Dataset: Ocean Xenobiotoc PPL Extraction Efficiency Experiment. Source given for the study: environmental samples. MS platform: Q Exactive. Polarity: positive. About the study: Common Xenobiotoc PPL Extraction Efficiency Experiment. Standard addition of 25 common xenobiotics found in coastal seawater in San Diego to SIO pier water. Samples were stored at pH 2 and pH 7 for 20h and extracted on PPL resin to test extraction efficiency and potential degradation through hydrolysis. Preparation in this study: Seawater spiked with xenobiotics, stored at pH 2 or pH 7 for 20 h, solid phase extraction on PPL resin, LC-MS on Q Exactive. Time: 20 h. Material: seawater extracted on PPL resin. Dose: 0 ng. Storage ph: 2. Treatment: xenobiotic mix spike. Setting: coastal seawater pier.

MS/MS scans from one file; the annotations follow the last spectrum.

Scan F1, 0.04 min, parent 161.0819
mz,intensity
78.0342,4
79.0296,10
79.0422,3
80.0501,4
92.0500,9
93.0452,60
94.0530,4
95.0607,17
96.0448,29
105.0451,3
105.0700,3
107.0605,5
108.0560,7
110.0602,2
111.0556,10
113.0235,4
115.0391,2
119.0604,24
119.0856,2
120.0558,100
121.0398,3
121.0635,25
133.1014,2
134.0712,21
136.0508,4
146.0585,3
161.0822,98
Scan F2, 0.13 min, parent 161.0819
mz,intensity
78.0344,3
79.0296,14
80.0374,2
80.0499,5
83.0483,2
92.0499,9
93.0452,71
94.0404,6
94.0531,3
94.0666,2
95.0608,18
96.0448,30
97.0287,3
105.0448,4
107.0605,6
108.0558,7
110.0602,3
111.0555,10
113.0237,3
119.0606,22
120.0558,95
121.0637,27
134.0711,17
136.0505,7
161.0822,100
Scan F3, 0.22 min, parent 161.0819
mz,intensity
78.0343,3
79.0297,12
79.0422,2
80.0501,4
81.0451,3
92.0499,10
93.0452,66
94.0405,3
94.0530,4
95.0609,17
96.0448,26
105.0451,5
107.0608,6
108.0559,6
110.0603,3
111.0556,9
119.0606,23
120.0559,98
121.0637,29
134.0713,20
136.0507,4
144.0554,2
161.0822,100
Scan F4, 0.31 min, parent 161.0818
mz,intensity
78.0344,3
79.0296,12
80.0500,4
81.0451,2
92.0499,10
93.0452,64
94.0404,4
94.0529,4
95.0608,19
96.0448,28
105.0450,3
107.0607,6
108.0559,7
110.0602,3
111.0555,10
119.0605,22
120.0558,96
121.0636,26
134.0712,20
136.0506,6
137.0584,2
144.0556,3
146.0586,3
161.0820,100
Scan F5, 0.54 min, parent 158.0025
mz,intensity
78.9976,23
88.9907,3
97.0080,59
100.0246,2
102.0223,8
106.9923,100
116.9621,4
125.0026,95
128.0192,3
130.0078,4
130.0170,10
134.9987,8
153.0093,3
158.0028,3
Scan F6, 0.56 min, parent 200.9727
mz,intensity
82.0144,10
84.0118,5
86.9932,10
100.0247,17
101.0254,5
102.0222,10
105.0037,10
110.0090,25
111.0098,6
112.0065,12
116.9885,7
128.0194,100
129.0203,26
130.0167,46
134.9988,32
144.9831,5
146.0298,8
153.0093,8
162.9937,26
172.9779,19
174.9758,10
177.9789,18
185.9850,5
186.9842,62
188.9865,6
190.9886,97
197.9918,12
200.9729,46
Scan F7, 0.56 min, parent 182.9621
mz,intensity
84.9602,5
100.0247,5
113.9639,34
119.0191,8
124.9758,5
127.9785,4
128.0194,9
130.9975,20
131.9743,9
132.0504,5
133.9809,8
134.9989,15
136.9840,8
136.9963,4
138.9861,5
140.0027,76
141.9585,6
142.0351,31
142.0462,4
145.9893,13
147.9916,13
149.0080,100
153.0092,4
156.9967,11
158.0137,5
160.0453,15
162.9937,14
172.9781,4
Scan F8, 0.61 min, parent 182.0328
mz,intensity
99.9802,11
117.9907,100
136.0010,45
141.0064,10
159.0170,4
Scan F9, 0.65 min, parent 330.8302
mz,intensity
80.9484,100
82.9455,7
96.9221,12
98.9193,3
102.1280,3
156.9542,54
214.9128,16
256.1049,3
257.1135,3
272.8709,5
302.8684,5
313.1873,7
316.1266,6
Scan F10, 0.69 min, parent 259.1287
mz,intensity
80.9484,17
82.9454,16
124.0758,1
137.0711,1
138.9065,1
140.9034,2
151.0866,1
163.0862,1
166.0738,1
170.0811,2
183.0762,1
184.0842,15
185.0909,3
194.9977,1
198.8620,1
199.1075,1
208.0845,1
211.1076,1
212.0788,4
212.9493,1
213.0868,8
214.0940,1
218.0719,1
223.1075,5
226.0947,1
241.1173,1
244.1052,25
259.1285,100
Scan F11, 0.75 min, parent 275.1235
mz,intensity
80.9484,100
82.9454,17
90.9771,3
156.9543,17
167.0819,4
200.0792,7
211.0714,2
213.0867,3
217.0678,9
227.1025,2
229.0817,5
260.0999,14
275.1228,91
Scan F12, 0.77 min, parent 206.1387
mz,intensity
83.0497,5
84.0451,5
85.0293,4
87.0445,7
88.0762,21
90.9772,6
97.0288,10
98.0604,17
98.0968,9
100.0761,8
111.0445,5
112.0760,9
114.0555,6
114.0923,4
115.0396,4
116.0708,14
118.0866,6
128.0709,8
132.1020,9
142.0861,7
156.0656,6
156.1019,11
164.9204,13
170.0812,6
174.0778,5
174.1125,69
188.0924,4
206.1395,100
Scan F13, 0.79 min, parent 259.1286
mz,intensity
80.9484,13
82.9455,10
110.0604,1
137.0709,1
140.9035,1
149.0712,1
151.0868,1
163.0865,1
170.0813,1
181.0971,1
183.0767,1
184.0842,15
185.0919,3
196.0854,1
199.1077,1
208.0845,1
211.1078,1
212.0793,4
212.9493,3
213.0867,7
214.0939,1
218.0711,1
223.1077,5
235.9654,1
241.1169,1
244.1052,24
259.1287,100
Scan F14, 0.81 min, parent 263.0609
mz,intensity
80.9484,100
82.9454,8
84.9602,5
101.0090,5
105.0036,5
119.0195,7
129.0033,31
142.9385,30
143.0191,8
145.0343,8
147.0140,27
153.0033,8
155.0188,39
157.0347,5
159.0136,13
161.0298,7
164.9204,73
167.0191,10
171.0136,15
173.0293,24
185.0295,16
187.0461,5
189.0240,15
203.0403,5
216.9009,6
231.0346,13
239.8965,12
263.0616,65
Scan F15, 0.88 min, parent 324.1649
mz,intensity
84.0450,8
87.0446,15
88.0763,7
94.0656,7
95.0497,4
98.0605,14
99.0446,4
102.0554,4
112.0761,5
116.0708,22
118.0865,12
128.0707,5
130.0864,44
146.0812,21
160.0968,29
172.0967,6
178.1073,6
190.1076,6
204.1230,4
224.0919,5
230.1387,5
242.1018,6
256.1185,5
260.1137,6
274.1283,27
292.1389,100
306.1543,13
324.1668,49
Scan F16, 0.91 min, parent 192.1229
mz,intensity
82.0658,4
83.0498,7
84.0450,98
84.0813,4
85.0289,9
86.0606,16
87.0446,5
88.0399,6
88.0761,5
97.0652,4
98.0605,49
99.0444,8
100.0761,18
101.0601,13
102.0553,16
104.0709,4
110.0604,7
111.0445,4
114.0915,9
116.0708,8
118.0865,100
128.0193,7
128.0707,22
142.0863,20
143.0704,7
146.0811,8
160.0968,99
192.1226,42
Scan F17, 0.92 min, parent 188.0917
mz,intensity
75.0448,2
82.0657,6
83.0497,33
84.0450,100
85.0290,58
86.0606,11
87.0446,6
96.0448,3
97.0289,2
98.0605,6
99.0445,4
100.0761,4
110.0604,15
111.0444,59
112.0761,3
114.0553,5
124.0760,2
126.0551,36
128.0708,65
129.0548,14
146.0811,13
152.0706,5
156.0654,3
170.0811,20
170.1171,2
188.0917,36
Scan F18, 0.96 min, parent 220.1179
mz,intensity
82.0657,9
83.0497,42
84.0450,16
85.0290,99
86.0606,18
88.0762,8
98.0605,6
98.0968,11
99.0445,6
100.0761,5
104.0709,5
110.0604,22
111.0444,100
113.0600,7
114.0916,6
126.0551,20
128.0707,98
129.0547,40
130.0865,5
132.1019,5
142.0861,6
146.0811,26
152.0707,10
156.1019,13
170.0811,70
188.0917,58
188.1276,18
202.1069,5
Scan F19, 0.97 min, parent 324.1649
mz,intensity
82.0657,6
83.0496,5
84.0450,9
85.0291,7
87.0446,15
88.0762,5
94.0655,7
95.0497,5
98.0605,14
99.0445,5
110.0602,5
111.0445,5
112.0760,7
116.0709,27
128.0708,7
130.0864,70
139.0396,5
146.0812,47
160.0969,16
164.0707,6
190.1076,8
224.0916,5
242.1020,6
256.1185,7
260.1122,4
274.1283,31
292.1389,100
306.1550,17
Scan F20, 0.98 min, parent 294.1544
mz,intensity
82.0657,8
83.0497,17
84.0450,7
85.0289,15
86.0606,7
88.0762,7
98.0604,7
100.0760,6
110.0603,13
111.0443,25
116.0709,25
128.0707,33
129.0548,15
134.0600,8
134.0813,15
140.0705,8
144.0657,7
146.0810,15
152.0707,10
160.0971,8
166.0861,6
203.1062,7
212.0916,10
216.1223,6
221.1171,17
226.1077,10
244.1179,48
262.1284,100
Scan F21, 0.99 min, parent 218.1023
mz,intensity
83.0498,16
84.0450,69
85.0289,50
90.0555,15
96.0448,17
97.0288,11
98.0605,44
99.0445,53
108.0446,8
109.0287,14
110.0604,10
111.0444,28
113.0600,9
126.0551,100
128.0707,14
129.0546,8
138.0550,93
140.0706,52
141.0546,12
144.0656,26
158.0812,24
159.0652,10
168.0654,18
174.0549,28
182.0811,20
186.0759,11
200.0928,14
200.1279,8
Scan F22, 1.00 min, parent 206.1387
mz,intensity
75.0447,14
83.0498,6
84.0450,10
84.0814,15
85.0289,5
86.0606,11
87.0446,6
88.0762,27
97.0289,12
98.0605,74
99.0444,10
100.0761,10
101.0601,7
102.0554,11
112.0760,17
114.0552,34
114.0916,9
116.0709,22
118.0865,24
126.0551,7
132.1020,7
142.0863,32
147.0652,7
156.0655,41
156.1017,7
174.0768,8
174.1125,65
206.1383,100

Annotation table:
F1 (161.0819): Ion formula C8H9N4+; adduct and structure open.
Fragment ions: 161.0822: precursor | 134.0712: C7H8N3+ loss of HCN | 121.0635: C6H7N3+• | 120.0558: C6H6N3+ loss of C2H3N | 119.0604: C7H7N2+ loss of CH2N2 | 108.0560: C5H6N3+ loss of C3H3N | 107.0605: C6H7N2+ loss of C2H2N2 | 95.0607: C5H7N2+ loss of C3H2N2 | 93.0452: C5H5N2+ loss of C3H4N2 | 92.0500: C6H6N+ loss of C2H3N3 | 79.0296: C4H3N2+ loss of C4H6N2
F2 (161.0819): Ion formula C8H9N4+; adduct and structure open.
Fragment ions: 161.0822: precursor | 134.0711: C7H8N3+ loss of HCN | 121.0637: C6H7N3+• | 120.0558: C6H6N3+ loss of C2H3N | 119.0606: C7H7N2+ loss of CH2N2 | 108.0558: C5H6N3+ loss of C3H3N | 107.0605: C6H7N2+ loss of C2H2N2 | 105.0448: C6H5N2+ loss of C2H4N2 | 95.0608: C5H7N2+ loss of C3H2N2 | 94.0404: C4H4N3+ loss of C4H5N | 93.0452: C5H5N2+ loss of C3H4N2 | 92.0499: C6H6N+ loss of C2H3N3 | 80.0499: C5H6N+ loss of C3H3N3 | 79.0296: C4H3N2+ loss of C4H6N2
F3 (161.0819): Ion formula C8H9N4+; adduct and structure open.
Fragment ions: 161.0822: precursor | 134.0713: C7H8N3+ loss of HCN | 121.0637: C6H7N3+• | 120.0559: C6H6N3+ loss of C2H3N | 119.0606: C7H7N2+ loss of CH2N2 | 108.0559: C5H6N3+ loss of C3H3N | 107.0608: C6H7N2+ loss of C2H2N2 | 105.0451: C6H5N2+ loss of C2H4N2 | 95.0609: C5H7N2+ loss of C3H2N2 | 93.0452: C5H5N2+ loss of C3H4N2 | 92.0499: C6H6N+ loss of C2H3N3 | 79.0297: C4H3N2+ loss of C4H6N2
F4 (161.0818): Ion formula C8H9N4+; adduct and structure open.
Fragment ions: 161.0820: precursor | 134.0712: C7H8N3+ loss of HCN | 121.0636: C6H7N3+• | 120.0558: C6H6N3+ loss of C2H3N | 119.0605: C7H7N2+ loss of CH2N2 | 108.0559: C5H6N3+ loss of C3H3N | 107.0607: C6H7N2+ loss of C2H2N2 | 95.0608: C5H7N2+ loss of C3H2N2 | 93.0452: C5H5N2+ loss of C3H4N2 | 92.0499: C6H6N+ loss of C2H3N3 | 79.0296: C4H3N2+ loss of C4H6N2
F5 (158.0025): Unknown.
F6 (200.9727): No confident match or formula.
F7 (182.9621): Unknown.
F8 (182.0328): Not annotated.
F9 (330.8302): Unknown.
F10 (259.1287): C11H19N2O5+; most likely C11H18N2O5 as [M+H]+. No structure assigned.
Fragment ions: 259.1285: precursor | 244.1052: C10H16N2O5+• | 223.1075: C11H15N2O3+ loss of 2 H2O | 213.0868: C9H13N2O4+ loss of C2H6O | 212.0788: C9H12N2O4+• | 211.1076: C10H15N2O3+ loss of CH4O2 | 184.0842: C8H12N2O3+• | 170.0811: C8H12NO3+ loss of C3H7NO2 | 151.0866: C8H11N2O+
Ranked candidates for C11H18N2O5 [M+H]+: aplysiapalythine C, CN=C1CC(O)(CO)CC(NCC(=O)O)=C1OC: 17% | COC1=C(NC=C(O)CO)CC(O)(CO)CC1=N (in silico): 5% | not listed: 78%
F11 (275.1235): No confident match or formula.
F12 (206.1387): Ion formula C9H20NO4+; adduct and structure open.
Fragment ions: 206.1395: precursor | 174.1125: C8H16NO3+ loss of CH4O | 156.1019: C8H14NO2+ loss of CH6O2 | 142.0861: C7H12NO2+ loss of C2H8O2 | 132.1020: C6H14NO2+ loss of C3H6O2 | 128.0709: C6H10NO2+ loss of C3H10O2 | 118.0866: C5H12NO2+ loss of C4H8O2 | 116.0708: C5H10NO2+ loss of C4H10O2 | 114.0923: C6H12NO+ loss of C3H8O3 | 112.0760: C6H10NO+ loss of C3H10O3 | 111.0445: C6H7O2+ loss of C3H13NO2 | 100.0761: C5H10NO+ | 98.0968: C6H12N+ | 98.0604: C5H8NO+ | 97.0288: C5H5O2+ | 88.0762: C4H10NO+ | 87.0445: C4H7O2+ | 85.0293: C4H5O2+ | 84.0451: C4H6NO+ | 83.0497: C5H7O+
F13 (259.1286): C11H19N2O5+; most likely C11H18N2O5 as [M+H]+. No structure assigned.
Fragment ions: 259.1287: precursor | 244.1052: C10H16N2O5+• | 223.1077: C11H15N2O3+ loss of 2 H2O | 213.0867: C9H13N2O4+ loss of C2H6O | 212.0793: C9H12N2O4+• | 211.1078: C10H15N2O3+ loss of CH4O2 | 185.0919: C8H13N2O3+ loss of C3H6O2 | 184.0842: C8H12N2O3+• | 170.0813: C8H12NO3+ loss of C3H7NO2 | 163.0865: C9H11N2O+ loss of C2H8O4 | 151.0868: C8H11N2O+
Ranked candidates for C11H18N2O5 [M+H]+: aplysiapalythine C, CN=C1CC(O)(CO)CC(NCC(=O)O)=C1OC: 29% | COC1=C(NC=C(O)CO)CC(O)(CO)CC1=N (in silico): 6% | not listed: 65%
F14 (263.0609): Unknown.
F15 (324.1649): C13H26NO8+; most likely C13H25NO8 as [M+H]+. No structure assigned. Likely class: Organooxygen compounds.
Fragment ions: 324.1668: precursor | 292.1389: C12H22NO7+ loss of CH4O | 274.1283: C12H20NO6+ loss of CH6O2 | 260.1137: C11H18NO6+ loss of C2H8O2 | 256.1185: C12H18NO5+ loss of CH8O3 | 230.1387: C11H20NO4+ loss of C2H6O4 | 224.0919: C11H14NO4+ | 204.1230: C9H18NO4+ | 190.1076: C8H16NO4+ | 178.1073: C7H16NO4+ | 172.0967: C8H14NO3+ | 160.0968: C7H14NO3+ | 146.0812: C6H12NO3+ | 130.0864: C6H12NO2+ | 128.0707: C6H10NO2+ | 118.0865: C5H12NO2+ | 116.0708: C5H10NO2+ | 112.0761: C6H10NO+ | 99.0446: C5H7O2+ | 98.0605: C5H8NO+ | 95.0497: C6H7O+ | 94.0656: C6H8N+ | 88.0763: C4H10NO+ | 87.0446: C4H7O2+ | 84.0450: C4H6NO+
F16 (192.1229): Ion formula C8H18NO4+; adduct and structure open. Likely class: Organooxygen compounds.
Fragment ions: 192.1226: precursor | 160.0968: C7H14NO3+ loss of CH4O | 146.0811: C6H12NO3+ loss of C2H6O | 143.0704: C7H11O3+ loss of CH7NO | 142.0863: C7H12NO2+ loss of CH6O2 | 128.0707: C6H10NO2+ loss of C2H8O2 | 118.0865: C5H12NO2+ loss of C3H6O2 | 116.0708: C5H10NO2+ loss of C3H8O2 | 114.0915: C6H12NO+ loss of C2H6O3 | 110.0604: C6H8NO+ loss of C2H10O3 | 104.0709: C4H10NO2+ loss of C4H8O2 | 102.0553: C4H8NO2+ loss of C4H10O2 | 101.0601: C5H9O2+ loss of C3H9NO2 | 100.0761: C5H10NO+ loss of C3H8O3 | 99.0444: C5H7O2+ loss of C3H11NO2 | 98.0605: C5H8NO+ loss of C3H10O3 | 88.0761: C4H10NO+ | 88.0399: C3H6NO2+ | 87.0446: C4H7O2+ | 86.0606: C4H8NO+ | 85.0289: C4H5O2+ | 84.0450: C4H6NO+ | 83.0498: C5H7O+ | 82.0658: C5H8N+
F17 (188.0917): Ion formula C8H14NO4+; adduct and structure open. Likely class: Organooxygen compounds. May be an in-source fragment.
Fragment ions: 188.0917: precursor | 170.0811: C8H12NO3+ loss of H2O | 152.0706: C8H10NO2+ loss of 2 H2O | 146.0811: C6H12NO3+ loss of C2H2O | 129.0548: C6H9O3+ loss of C2H5NO | 128.0708: C6H10NO2+ loss of C2H4O2 | 126.0551: C6H8NO2+ loss of C2H6O2 | 114.0553: C5H8NO2+ loss of C3H6O2 | 111.0444: C6H7O2+ loss of C2H7NO2 | 110.0604: C6H8NO+ loss of C2H6O3 | 100.0761: C5H10NO+ loss of C3H4O3 | 99.0445: C5H7O2+ loss of C3H7NO2 | 98.0605: C5H8NO+ loss of C3H6O3 | 87.0446: C4H7O2+ | 86.0606: C4H8NO+ | 85.0290: C4H5O2+ | 84.0450: C4H6NO+ | 83.0497: C5H7O+ | 82.0657: C5H8N+
F18 (220.1179): C9H18NO5+; most likely C9H17NO5 as [M+H]+. No structure assigned.
Fragment ions: 202.1069: C9H16NO4+ loss of H2O | 188.0917: C8H14NO4+ loss of CH4O | 170.0811: C8H12NO3+ loss of CH6O2 | 156.1019: C8H14NO2+ loss of CH2O2 + H2O | 152.0707: C8H10NO2+ loss of CH8O3 | 146.0811: C6H12NO3+ loss of C3H6O2 | 142.0861: C7H12NO2+ loss of C2H6O3 | 132.1019: C6H14NO2+ loss of C3H4O3 | 130.0865: C6H12NO2+ loss of C3H6O3 | 129.0547: C6H9O3+ loss of C3H9NO2 | 128.0707: C6H10NO2+ loss of C3H8O3 | 126.0551: C6H8NO2+ loss of C3H10O3 | 114.0916: C6H12NO+ | 113.0600: C6H9O2+ | 111.0444: C6H7O2+ | 110.0604: C6H8NO+ | 104.0709: C4H10NO2+ | 100.0761: C5H10NO+ | 99.0445: C5H7O2+ | 98.0968: C6H12N+ | 98.0605: C5H8NO+ | 88.0762: C4H10NO+ | 86.0606: C4H8NO+ | 85.0290: C4H5O2+ | 84.0450: C4H6NO+ | 83.0497: C5H7O+ | 82.0657: C5H8N+
F19 (324.1649): C13H26NO8+; most likely C13H25NO8 as [M+H]+. No structure assigned. Likely class: Organooxygen compounds.
Fragment ions: 306.1550: C13H24NO7+ loss of H2O | 292.1389: C12H22NO7+ loss of CH4O | 274.1283: C12H20NO6+ loss of CH6O2 | 256.1185: C12H18NO5+ loss of CH8O3 | 242.1020: C11H16NO5+ loss of C2H10O3 | 224.0916: C11H14NO4+ | 190.1076: C8H16NO4+ | 164.0707: C9H10NO2+ | 160.0969: C7H14NO3+ | 146.0812: C6H12NO3+ | 139.0396: C7H7O3+ | 130.0864: C6H12NO2+ | 128.0708: C6H10NO2+ | 116.0709: C5H10NO2+ | 112.0760: C6H10NO+ | 111.0445: C6H7O2+ | 110.0602: C6H8NO+ | 99.0445: C5H7O2+ | 98.0605: C5H8NO+ | 95.0497: C6H7O+ | 94.0655: C6H8N+ | 88.0762: C4H10NO+ | 87.0446: C4H7O2+ | 85.0291: C4H5O2+ | 84.0450: C4H6NO+ | 83.0496: C5H7O+ | 82.0657: C5H8N+
F20 (294.1544): Ion formula C12H24NO7+; adduct and structure open.
Fragment ions: 262.1284: C11H20NO6+ loss of CH4O | 244.1179: C11H18NO5+ loss of CH6O2 | 226.1077: C11H16NO4+ loss of CH8O3 | 212.0916: C10H14NO4+ loss of C2H10O3 | 166.0861: C9H12NO2+ | 160.0971: C7H14NO3+ | 152.0707: C8H10NO2+ | 146.0810: C6H12NO3+ | 144.0657: C6H10NO3+ | 140.0705: C7H10NO2+ | 134.0813: C5H12NO3+ | 134.0600: C8H8NO+ | 129.0548: C6H9O3+ | 128.0707: C6H10NO2+ | 116.0709: C5H10NO2+ | 111.0443: C6H7O2+ | 110.0603: C6H8NO+ | 100.0760: C5H10NO+ | 98.0604: C5H8NO+ | 88.0762: C4H10NO+ | 86.0606: C4H8NO+ | 85.0289: C4H5O2+ | 84.0450: C4H6NO+ | 83.0497: C5H7O+ | 82.0657: C5H8N+
F21 (218.1023): Ion formula C9H16NO5+; adduct and structure open.
Fragment ions: 200.0928: C9H14NO4+ loss of H2O | 186.0759: C8H12NO4+ loss of CH4O | 182.0811: C9H12NO3+ loss of 2 H2O | 168.0654: C8H10NO3+ loss of CH6O2 | 159.0652: C7H11O4+ loss of C2H5NO | 158.0812: C7H12NO3+ loss of C2H4O2 | 144.0656: C6H10NO3+ loss of C3H6O2 | 141.0546: C7H9O3+ loss of C2H7NO2 | 140.0706: C7H10NO2+ loss of C2H6O3 | 138.0550: C7H8NO2+ loss of C2H8O3 | 129.0546: C6H9O3+ loss of C3H7NO2 | 128.0707: C6H10NO2+ loss of C3H6O3 | 126.0551: C6H8NO2+ loss of C3H8O3 | 113.0600: C6H9O2+ | 111.0444: C6H7O2+ | 110.0604: C6H8NO+ | 109.0287: C6H5O2+ | 108.0446: C6H6NO+ | 99.0445: C5H7O2+ | 98.0605: C5H8NO+ | 97.0288: C5H5O2+ | 96.0448: C5H6NO+ | 90.0555: C3H8NO2+ | 85.0289: C4H5O2+ | 84.0450: C4H6NO+ | 83.0498: C5H7O+
F22 (206.1387): Ion formula C9H20NO4+; adduct and structure open.
Fragment ions: 206.1383: precursor | 174.1125: C8H16NO3+ loss of CH4O | 156.1017: C8H14NO2+ loss of CH6O2 | 147.0652: C6H11O4+ loss of C3H9N | 142.0863: C7H12NO2+ loss of C2H8O2 | 132.1020: C6H14NO2+ loss of C3H6O2 | 126.0551: C6H8NO2+ loss of C3H12O2 | 118.0865: C5H12NO2+ loss of C4H8O2 | 116.0709: C5H10NO2+ loss of C4H10O2 | 114.0916: C6H12NO+ loss of C3H8O3 | 112.0760: C6H10NO+ loss of C3H10O3 | 102.0554: C4H8NO2+ | 101.0601: C5H9O2+ | 100.0761: C5H10NO+ | 99.0444: C5H7O2+ | 98.0605: C5H8NO+ | 97.0289: C5H5O2+ | 88.0762: C4H10NO+ | 87.0446: C4H7O2+ | 86.0606: C4H8NO+ | 85.0289: C4H5O2+ | 84.0814: C5H10N+ | 84.0450: C4H6NO+ | 83.0498: C5H7O+ | 75.0447: C3H7O2+
